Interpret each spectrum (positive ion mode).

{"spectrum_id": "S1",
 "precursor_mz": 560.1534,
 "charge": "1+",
 "peakList": [[163.0749, 3], [184.0726, 5], [191.0699, 42, "C11H11O3+"], [217.0854, 3], [219.0648, 13, "C12H11O4+"], [243.0648, 10, "C14H11O4+"], [255.0650, 3], [261.0754, 7, "C14H13O5+"], [270.0756, 7, "C15H12NO4+"], [271.0585, 4], [271.0833, 8], [272.0910, 4, "C15H14NO4+"], [282.0756, 15, "C16H12NO4+"], [324.0861, 8, "C18H14NO5+"], [453.1209, 3], [478.1279, 3], [481.1134, 8, "C25H21O10+ loss of C5H5N"], [482.1225, 5, "C28H20NO7+ loss of C2H6O3"], [496.1385, 19, "C29H22NO7+ loss of CH2O2 + H2O"], [506.1226, 5, "C30H20NO7+ loss of 3 H2O"], [509.1091, 13, "C29H19NO8+•"], [510.1150, 3], [524.1329, 34, "C30H22NO8+ loss of 2 H2O"], [525.1357, 8], [527.1214, 3], [542.1439, 93, "C30H24NO9+ loss of H2O"], [543.1478, 17], [560.1537, 100, "precursor"]]}
ID: Ion formula C30H26NO10+; adduct and structure open. Likely class: Benzoxazines. RT = 6.2 min

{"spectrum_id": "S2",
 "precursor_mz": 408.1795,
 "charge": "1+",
 "peakList": [[120.0441, 27, "C7H6NO+"], [149.1321, 5, "C11H17+"], [172.0388, 63, "C10H6NO2+"], [173.0424, 4], [190.0494, 93, "C10H8NO3+"], [191.0529, 5], [219.1374, 11, "C14H19O2+"], [408.1794, 100, "precursor"]]}
ID: Ion formula probably C24H26NO5+. RT = 6.3 min

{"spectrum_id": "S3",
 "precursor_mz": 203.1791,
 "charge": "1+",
 "peakList": [[55.0544, 3, "C4H7+"], [67.0542, 3, "C5H7+"], [69.0698, 6, "C5H9+"], [81.0697, 15, "C6H9+"], [83.0853, 3, "C6H11+"], [91.0539, 3], [93.0697, 6, "C7H9+"], [95.0853, 32, "C7H11+"], [102.0912, 3], [105.0697, 33, "C8H9+ loss of C7H14"], [106.0729, 2], [107.0853, 11, "C8H11+ loss of C7H12"], [109.1010, 27, "C8H13+ loss of C7H10"], [119.0853, 50, "C9H11+ loss of C6H12"], [120.0885, 3], [121.1009, 27], [123.1165, 29, "C9H15+ loss of C6H8"], [133.1009, 22, "C10H13+ loss of C5H10"], [135.1164, 3, "C10H15+ loss of C5H8"], [139.9818, 2], [144.0804, 5], [147.1165, 67, "C11H15+ loss of C4H8"], [148.1195, 5], [161.0595, 2], [161.1321, 16, "C12H17+ loss of C3H6"], [162.0539, 2], [175.1478, 3, "C13H19+ loss of C2H4"], [203.1790, 100, "precursor"]]}
ID: Ion formula C15H23+; adduct and structure open. RT = 6.3 min

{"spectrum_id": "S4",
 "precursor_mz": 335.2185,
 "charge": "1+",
 "peakList": [[67.0543, 1, "C5H7+"], [69.0699, 1, "C5H9+"], [81.0698, 2, "C6H9+"], [83.0854, 1, "C6H11+"], [93.0696, 2, "C7H9+"], [95.0854, 3, "C7H11+"], [107.0852, 2, "C8H11+"], [109.0646, 1, "C7H9O+"], [109.1009, 1, "C8H13+"], [121.1007, 2], [135.1166, 1, "C10H15+"], [145.1014, 1, "C11H13+"], [151.0748, 2, "C9H11O2+"], [153.0883, 14, "C7H14NaO2+"], [205.1194, 8, "C11H18NaO2+"], [206.1234, 1], [229.9593, 1], [257.0798, 3], [263.1312, 2], [271.0453, 1], [281.1419, 4], [289.0547, 2], [294.0508, 4], [295.0571, 2], [304.1580, 1], [317.1785, 3], [317.2114, 1], [335.2193, 100, "precursor"]]}
ID: Likely formula C18H32O4 ([M+Na]+, ion C18H32NaO4+). RT = 6.3 min

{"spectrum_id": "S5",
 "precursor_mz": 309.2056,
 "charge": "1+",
 "peakList": [[67.0542, 10, "C5H7+"], [69.0699, 14, "C5H9+"], [71.0854, 12, "C5H11+"], [81.0698, 25, "C6H9+"], [83.0854, 9, "C6H11+"], [93.0697, 23, "C7H9+"], [95.0853, 20, "C7H11+"], [99.0803, 12, "C6H11O+"], [105.0698, 14, "C8H9+"], [107.0853, 18, "C8H11+"], [109.1009, 16, "C8H13+"], [111.0439, 10, "C6H7O2+"], [119.0853, 29, "C9H11+"], [121.1010, 18], [125.0595, 13], [133.1009, 29, "C10H13+"], [135.1165, 11, "C10H15+"], [137.0596, 10], [139.0751, 21], [147.1165, 22, "C11H15+"], [157.1009, 10], [175.1114, 26, "C12H15O+"], [189.1632, 20], [193.1220, 100, "C12H17O2+"], [231.1739, 23], [249.1846, 9], [263.2001, 20], [291.1955, 38, "C18H27O3+ loss of H2O"]]}
ID: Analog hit: FA 18:3;O | [M+H]+ | delta +13.9793 | +O -H2. 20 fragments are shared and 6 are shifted. That gives C18H28O4 ([M+H]+). Treat the relationship as a lead only. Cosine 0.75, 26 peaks. RT = 6.4 min

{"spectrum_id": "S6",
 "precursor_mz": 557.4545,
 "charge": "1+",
 "peakList": [[55.0544, 5, "C4H7+"], [67.0542, 11, "C5H7+"], [69.0698, 10, "C5H9+"], [81.0697, 18, "C6H9+"], [83.0853, 8, "C6H11+"], [93.0697, 7, "C7H9+"], [95.0853, 17, "C7H11+"], [97.1009, 5, "C7H13+"], [105.0697, 8, "C8H9+"], [107.0853, 5, "C8H11+"], [109.1010, 9, "C8H13+"], [119.0853, 11, "C9H11+"], [121.1009, 5], [123.1165, 5, "C9H15+"], [131.0852, 6, "C10H11+"], [133.1009, 7, "C10H13+"], [135.1166, 4, "C10H15+"], [145.1008, 6, "C11H13+"], [147.1164, 4, "C11H15+"], [149.1321, 4, "C11H17+"], [159.1163, 4, "C12H15+"], [161.1321, 5, "C12H17+"], [175.1477, 7, "C13H19+"], [189.1634, 5, "C14H21+"], [317.2466, 4], [521.4332, 4], [539.4453, 6], [557.4545, 100, "precursor"]]}
ID: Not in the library, but it fragments like DG 36:6 offset by -56.0262 = -C3H4O. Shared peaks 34, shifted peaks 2. Formula C36H60O4, [M+H]+. Treat the relationship as a lead only. RT = 6.4 min

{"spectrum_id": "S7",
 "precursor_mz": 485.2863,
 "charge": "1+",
 "peakList": [[57.0337, 2], [57.0701, 11], [67.0542, 2], [69.0698, 3], [71.0854, 10], [81.0697, 5], [83.0853, 5], [85.1010, 7], [95.0853, 7], [97.1010, 2], [98.9840, 6], [109.1009, 4, "C8H13+"], [123.1166, 3], [155.0100, 12, "C3H8O5P+"], [170.1535, 9], [173.0207, 2, "C3H10O6P+"], [239.2364, 2, "C16H31O+"], [313.2728, 100, "C19H37O3+"], [314.2762, 11], [449.2651, 5, "C22H42O7P+ loss of 2 H2O"]]}
ID: C22H45O9P, [M+H]+: LPG 16:0 or an isomer (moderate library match). Belongs to lysophosphatidylglycerol. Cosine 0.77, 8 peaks. RT = 6.5 min

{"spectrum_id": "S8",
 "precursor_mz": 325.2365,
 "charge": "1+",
 "peakList": [[55.0545, 6, "C4H7+"], [62.0602, 18], [67.0542, 7, "C5H7+"], [69.0699, 4, "C5H9+"], [79.0541, 9, "C6H7+"], [81.0334, 16, "C5H5O+"], [81.0697, 19, "C6H9+"], [83.0490, 6, "C5H7O+"], [83.0853, 17, "C6H11+"], [91.0540, 5, "C7H7+"], [93.0698, 6, "C7H9+"], [95.0490, 22, "C6H7O+"], [95.0854, 8, "C7H11+"], [105.0697, 6, "C8H9+"], [107.0853, 9, "C8H11+"], [109.0646, 51, "C7H9O+"], [119.0853, 5, "C9H11+"], [137.0595, 100, "C8H9O2+"], [138.0629, 4], [147.1165, 9, "C11H15+"], [165.1271, 61, "C11H17O+"], [166.1304, 4], [229.1945, 3], [257.1894, 4], [275.1999, 21, "C18H27O2+ loss of CH6O2"], [293.2112, 6, "C18H29O3+ loss of CH4O"], [307.2262, 85, "C19H31O3+ loss of H2O"], [308.2297, 12]]}
ID: Ion formula C19H33O4+; adduct and structure open. RT = 6.6 min

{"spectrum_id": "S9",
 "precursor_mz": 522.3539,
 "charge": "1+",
 "peakList": [[60.0809, 4, "C3H10N+"], [86.0962, 14, "C5H12N+"], [104.1068, 65, "C5H14NO+"], [124.9996, 5, "C2H6O4P+"], [184.0730, 100, "C5H15NO4P+"], [185.0764, 3], [339.2884, 2], [463.2809, 5, "C23H44O7P+ loss of C3H9N"], [481.2912, 12], [482.2930, 2], [504.3445, 5, "C26H51NO6P+ loss of H2O"], [522.3547, 18, "precursor"]]}
ID: Ion formula C26H53NO7P+; adduct and structure open. Likely class: Glycerophospholipids. RT = 6.7 min

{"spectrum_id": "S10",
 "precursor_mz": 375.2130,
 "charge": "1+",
 "peakList": [[57.0701, 4], [67.0542, 2], [69.0698, 20, "C5H9+"], [81.0698, 5, "C6H9+"], [83.0854, 7, "C6H11+"], [93.0698, 2], [95.0854, 5, "C7H11+"], [107.0855, 3], [109.0646, 7, "C7H9O+"], [109.1010, 7, "C8H13+"], [121.1010, 3], [123.1165, 3], [137.0595, 13, "C8H9O2+"], [145.1011, 3], [147.1162, 3], [157.1010, 6, "C12H13+"], [165.1273, 7, "C11H17O+"], [230.1899, 3], [249.1632, 9, "C19H21+"], [250.1705, 4], [251.1779, 5, "C19H23+"], [289.0695, 5], [293.2114, 7, "C18H29O3+ loss of C2H3NaO2"], [315.1923, 99, "C18H28NaO3+ loss of C2H4O2"], [316.1953, 13], [335.1580, 2], [351.1837, 4], [375.2132, 100, "precursor"]]}
ID: Likely formula C20H32O5 ([M+Na]+, ion C20H32NaO5+). RT = 6.7 min.
Ranked candidates for C20H32O5 [M+Na]+: CC(=O)OC1C(O)C2C(C)(C)CCCC2(C)C2C(=O)CC(C)OC12C (0.10); 4-O-acetyl hygrophorone C12, CCCCCCCCCCCCC(=O)C1(O)C(=O)C=CC1OC(C)=O (0.05); other (0.85)

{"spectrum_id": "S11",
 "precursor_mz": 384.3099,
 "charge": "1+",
 "peakList": [[55.0544, 17, "C4H7+"], [57.0701, 9, "C4H9+"], [67.0542, 14, "C5H7+"], [69.0698, 26, "C5H9+"], [81.0697, 44, "C6H9+"], [83.0853, 15, "C6H11+"], [85.0646, 16, "C5H9O+"], [93.0698, 13, "C7H9+"], [95.0853, 100, "C7H11+"], [97.0645, 9, "C6H9O+"], [97.1010, 22, "C7H13+"], [107.0853, 19, "C8H11+"], [109.1009, 36, "C8H13+"], [111.1166, 10, "C8H15+"], [121.1008, 20], [123.0801, 20, "C8H11O+"], [123.1165, 26, "C9H15+"], [135.1166, 24, "C10H15+"], [137.1320, 9, "C10H17+"], [139.0748, 10, "C8H11O2+"], [141.0906, 46, "C8H13O2+"], [147.1164, 12, "C11H15+"], [149.1321, 13, "C11H17+"], [157.0858, 10, "C8H13O3+"], [191.1788, 31, "C14H23+"], [209.1897, 18, "C14H25O+"], [331.2618, 10, "C22H35O2+ loss of 2 H2O + NH3"], [349.2734, 10, "C22H37O3+ loss of H2O + NH3"]]}
ID: Likely formula C22H38O4 ([M+NH4]+, ion C22H42NO4+). RT = 6.8 min

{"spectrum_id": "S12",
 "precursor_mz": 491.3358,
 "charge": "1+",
 "peakList": [[67.0543, 8, "C5H7+"], [69.0698, 20, "C5H9+"], [81.0697, 12, "C6H9+"], [83.0854, 10, "C6H11+"], [85.0646, 15, "C5H9O+"], [93.0697, 11, "C7H9+"], [95.0489, 11, "C6H7O+"], [95.0853, 13, "C7H11+"], [105.0698, 12, "C8H9+"], [107.0854, 22, "C8H11+"], [109.1009, 12, "C8H13+"], [113.0594, 14, "C6H9O2+"], [119.0853, 11, "C9H11+"], [121.1010, 11], [123.1167, 11, "C9H15+"], [133.1009, 19, "C10H13+"], [145.1009, 10, "C11H13+"], [147.1165, 49, "C11H15+"], [161.1320, 12, "C12H17+"], [271.2051, 14, "C19H27O+"], [281.1893, 20], [299.1998, 100, "C20H27O2+"], [300.2033, 12], [331.2259, 59, "C21H31O3+"], [415.2829, 18, "C26H39O4+ loss of C3H8O2"], [441.2981, 9, "C28H41O4+ loss of CH6O2"], [473.3291, 39], [491.3350, 9, "precursor"]]}
ID: Ion formula C29H47O6+; adduct and structure open. RT = 6.9 min

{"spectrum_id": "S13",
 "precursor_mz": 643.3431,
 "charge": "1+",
 "peakList": [[311.1092, 22, "C13H20NaO7+"], [312.1129, 1], [355.2233, 12, "C21H32NaO3+"], [356.2268, 1], [396.2506, 1], [643.3426, 100, "precursor"]]}
ID: Likely formula C34H52O10 ([M+Na]+, ion C34H52NaO10+). Likely class: Prenol lipids. RT = 6.9 min

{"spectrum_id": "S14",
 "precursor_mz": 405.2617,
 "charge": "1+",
 "peakList": [[69.0698, 12, "C5H9+"], [81.0697, 37, "C6H9+"], [93.0697, 13, "C7H9+"], [95.0490, 50, "C6H7O+"], [95.0853, 42, "C7H11+"], [107.0853, 26, "C8H11+"], [109.1010, 33, "C8H13+"], [119.0853, 21, "C9H11+"], [121.1009, 28], [123.0438, 99, "C7H7O2+"], [125.0594, 13, "C7H9O2+"], [133.1009, 13, "C10H13+"], [135.1165, 26, "C10H15+"], [155.0700, 33, "C8H11O3+"], [185.0956, 17, "C13H13O+"], [191.1790, 24, "C14H23+"], [203.1063, 14, "C13H15O2+"], [211.1114, 16, "C15H15O+"], [225.1268, 19], [251.2000, 39, "C16H27O2+"], [263.2000, 14, "C17H27O2+"], [295.2050, 20, "C21H27O+"], [313.2153, 18, "C21H29O2+ loss of C3H8O3"], [327.2309, 15, "C22H31O2+ loss of C2H6O3"], [355.2259, 21, "C23H31O3+ loss of CH6O2"], [373.2361, 28, "C23H33O4+ loss of CH4O"], [387.2522, 25, "C24H35O4+ loss of H2O"], [405.2622, 100, "precursor"]]}
ID: Likely formula C24H36O5 ([M+H]+, ion C24H37O5+). Likely class: Prenol lipids. RT = 6.9 min

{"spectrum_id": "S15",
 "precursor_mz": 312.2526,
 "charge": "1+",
 "peakList": [[55.0181, 4, "C3H3O+"], [55.0544, 4], [57.0701, 7, "C4H9+"], [67.0542, 4], [69.0698, 8, "C5H9+"], [71.0854, 5, "C5H11+"], [81.0698, 8, "C6H9+"], [83.0854, 16, "C6H11+"], [91.0541, 100, "C7H7+"], [93.0698, 5, "C7H9+"], [95.0490, 3], [95.0854, 7, "C7H11+"], [97.0646, 4], [97.1011, 6, "C7H13+"], [107.0853, 4], [109.0646, 21, "C7H9O+"], [109.1009, 4, "C8H13+"], [137.0595, 34, "C8H9O2+"], [149.0231, 39], [149.1323, 4, "C11H17+"], [165.0907, 9, "C10H13O2+"], [167.1427, 34, "C11H19O+"], [241.1948, 4, "C18H25+ loss of H9NO3"], [259.2047, 4], [277.2156, 33, "C18H29O2+ loss of H2O + NH3"], [278.2195, 4], [295.2262, 53, "C18H31O3+ loss of NH3"], [296.2295, 6]]}
ID: Likely formula C18H30O3 ([M+NH4]+, ion C18H34NO3+). RT = 6.9 min

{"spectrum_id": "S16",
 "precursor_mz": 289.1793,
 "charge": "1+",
 "peakList": [[55.0544, 5, "C4H7+"], [67.0542, 11, "C5H7+"], [69.0698, 7, "C5H9+"], [79.0541, 14, "C6H7+"], [81.0697, 11, "C6H9+"], [83.0489, 25, "C5H7O+"], [91.0540, 6, "C7H7+"], [93.0697, 26, "C7H9+"], [95.0853, 5, "C7H11+"], [107.0853, 16, "C8H11+"], [119.0489, 7, "C8H7O+"], [123.0802, 13, "C8H11O+"], [135.1166, 36, "C10H15+"], [139.0387, 85, "C7H7O3+"], [141.0543, 8, "C7H9O3+"], [149.1322, 7, "C11H17+"], [151.0750, 16, "C9H11O2+"], [155.0699, 28, "C8H11O3+"], [159.1164, 5, "C12H15+"], [167.0699, 27, "C9H11O3+"], [179.0699, 38, "C10H11O3+"], [180.0775, 8], [193.0857, 8, "C11H13O3+ loss of C7H12"], [195.1012, 7, "C11H15O3+ loss of C7H10"], [207.1011, 9, "C12H15O3+ loss of C6H10"], [221.1167, 20, "C13H17O3+ loss of C5H8"], [235.1320, 6, "C14H19O3+ loss of C4H6"], [289.1792, 100, "precursor"]]}
ID: Ion formula C18H25O3+; adduct and structure open. RT = 7.0 min

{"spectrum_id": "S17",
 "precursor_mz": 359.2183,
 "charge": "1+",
 "peakList": [[74.0599, 2], [81.0697, 3], [86.0598, 3], [95.0853, 3], [121.0645, 3], [170.1170, 2], [172.0600, 2], [214.1067, 5], [272.0797, 5], [295.0952, 2], [299.1972, 100, "C18H28NaO2+ loss of C2H4O2"], [300.2006, 11], [317.2080, 2], [319.2234, 4], [340.2267, 4], [359.2180, 35, "precursor"]]}
ID: Likely formula C20H32O4 ([M+Na]+, ion C20H32NaO4+). RT = 7.1 min.
Ranked candidates for C20H32O4 [M+Na]+: 8-acetyloxyoctadeca-9,12,15-trienoic acid, CCC=CCC=CCC=CC(CCCCCCC(=O)O)OC(C)=O (0.15); CC(=O)OC1(C)CCC2C3CCC(CC(=O)O)C(C)C3CCC21C (0.08); 9-acetyloxyoctadeca-10,12,15-trienoic acid, CCC=CCC=CC=CC(CCCCCCCC(=O)O)OC(C)=O (0.08); CC(=O)OC1CC(C)C2(CCCC(=O)O2)C2(C)CCCC(C)(C)C12 (0.04); other (0.65)

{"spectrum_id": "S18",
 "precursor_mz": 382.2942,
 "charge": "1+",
 "peakList": [[56.0497, 11, "C3H6N+"], [67.0542, 9, "C5H7+"], [69.0699, 6, "C5H9+"], [74.0599, 36, "C3H8NO+"], [81.0697, 11, "C6H9+"], [83.0854, 4], [93.0698, 4, "C7H9+"], [95.0854, 10, "C7H11+"], [102.0547, 38, "C4H8NO2+"], [107.0855, 6, "C8H11+"], [109.1010, 11, "C8H13+"], [116.1067, 4], [119.0854, 3], [120.0653, 100, "C4H10NO3+"], [121.1010, 4], [123.1165, 6, "C9H15+"], [125.0959, 7, "C8H13O+"], [133.1009, 3], [147.1168, 3], [161.1320, 3], [239.1788, 3], [249.0663, 4], [314.1752, 4], [323.1174, 3], [338.2128, 3], [341.1354, 3], [341.2053, 13], [351.1118, 4]]}
ID: Ion formula C22H40NO4+; adduct and structure open. Likely class: Carboxylic acids and derivatives. RT = 7.1 min

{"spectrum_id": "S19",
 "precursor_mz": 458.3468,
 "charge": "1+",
 "peakList": [[57.0701, 23, "C4H9+"], [69.0698, 11, "C5H9+"], [71.0854, 50, "C5H11+"], [81.0698, 6, "C6H9+"], [83.0853, 5, "C6H11+"], [85.1010, 29, "C6H13+"], [87.0439, 5, "C4H7O2+"], [89.0595, 88], [93.0697, 7, "C7H9+"], [95.0853, 4, "C7H11+"], [119.0853, 4], [121.0645, 65, "C8H9O+"], [123.1166, 4], [130.0860, 6], [133.0857, 61], [135.0801, 4], [147.0802, 10, "C10H11O+"], [165.0907, 49, "C10H13O2+"], [177.1120, 12], [209.1167, 20, "C12H17O3+"], [227.1268, 6, "C12H19O4+"], [247.2050, 17, "C17H27O+"], [271.1523, 4], [291.2312, 18], [315.1793, 100, "C16H27O6+"], [316.1832, 9], [441.3205, 28, "C25H45O6+ loss of NH3"], [442.3230, 5]]}
ID: Ion formula C25H48NO6+; adduct and structure open. Likely class: Benzene and substituted derivatives. RT = 7.1 min

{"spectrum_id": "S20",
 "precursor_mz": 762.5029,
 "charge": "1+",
 "peakList": [[60.0809, 2], [67.0542, 4], [69.0699, 3], [81.0698, 6, "C6H9+"], [83.0854, 2], [86.0962, 9, "C5H12N+"], [95.0854, 5, "C7H11+"], [109.1010, 2], [120.9659, 42], [124.9995, 5], [135.0803, 2], [164.0079, 9, "C2H8NNaO4P+"], [184.0730, 100], [185.0766, 17], [186.0774, 3], [195.0025, 4, "C3H9NaO6P+"], [306.2782, 7, "C20H36NO+"], [328.2605, 6, "C20H35NNaO+"], [337.2729, 21, "C21H37O3+"], [338.2771, 2], [359.2543, 5, "C21H36NaO3+"], [426.2368, 25, "C20H38NNaO5P+"], [427.2391, 4], [439.2200, 3], [457.2315, 47, "C21H39NaO7P+"], [458.2356, 7], [621.4839, 3], [762.4974, 7, "precursor"]]}
ID: Ion formula C41H74NNaO8P+; adduct and structure open. Likely class: Glycerophospholipids. Another ion of the same compound would help confirm this. RT = 7.3 min

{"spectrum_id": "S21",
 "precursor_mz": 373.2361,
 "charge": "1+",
 "peakList": [[67.0543, 3], [69.0699, 9, "C5H9+"], [81.0698, 17, "C6H9+"], [83.0854, 5, "C6H11+"], [93.0698, 3], [95.0854, 22, "C7H11+"], [97.1010, 8, "C7H13+"], [107.0854, 5, "C8H11+"], [109.1010, 24, "C8H13+"], [121.1010, 6], [123.1166, 30, "C9H15+"], [135.1166, 9, "C10H15+"], [137.0595, 7, "C8H9O2+"], [137.1323, 8, "C10H17+"], [149.1322, 17, "C11H17+"], [178.0860, 4], [181.0492, 100, "C9H9O4+"], [182.0527, 5], [191.1063, 3], [191.1791, 5, "C14H23+"], [195.0650, 16, "C10H11O4+"], [196.0965, 9], [205.1948, 9, "C15H25+"], [207.0647, 6, "C11H11O4+"], [209.0804, 7, "C11H13O4+"], [221.0797, 3], [223.0960, 5, "C12H15O4+"], [373.2364, 63, "precursor"]]}
ID: Ion formula C23H33O4+; adduct and structure open. RT = 7.4 min

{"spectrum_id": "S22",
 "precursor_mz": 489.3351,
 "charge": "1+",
 "peakList": [[57.0700, 9, "C4H9+"], [69.0699, 16, "C5H9+"], [71.0854, 9, "C5H11+"], [72.0444, 14, "C3H6NO+"], [78.0370, 11, "C2H8NS+"], [81.0698, 12, "C6H9+"], [83.0854, 8, "C6H11+"], [95.0854, 15, "C7H11+"], [102.0372, 14, "C4H8NS+"], [109.1009, 11, "C8H13+"], [114.0369, 8, "C5H8NS+"], [131.0634, 14, "C5H11N2S+"], [132.0476, 20, "C5H10NOS+"], [149.0740, 89, "C5H13N2OS+"], [211.2053, 20, "C14H27O+"], [240.2325, 8, "C15H30NO+"], [261.1261, 17], [282.2422, 80, "C17H32NO2+"], [283.2454, 8], [359.2719, 87, "C19H39N2O2S+"], [360.2756, 13], [392.0659, 24], [448.1278, 20], [448.2910, 9], [449.3020, 100, "C22H45N2O5S+ loss of C3H4"], [453.3188, 8], [471.3239, 54, "C25H47N2O4S+ loss of H2O"], [472.3275, 9]]}
ID: Likely formula C25H48N2O5S ([M+H]+, ion C25H49N2O5S+). Likely class: Fatty Acyls. RT = 7.4 min.
Ranked candidates for C25H48N2O5S [M+H]+: CCCCCCCCCCCCCC(=O)SCCNC(=O)CCNC(=O)C(O)C(C)(C)CO (in silico) (0.12); other (0.88)

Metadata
Species: Alternaria
MS platform: Q Exactive
Extract: ethyl acetate
Method: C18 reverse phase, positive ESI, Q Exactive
Time: 3 weeks
Material: fungal culture extract
Title: Chemical and Genetic Fungal Diversity
Keywords: LCMS, ALTERNARIA
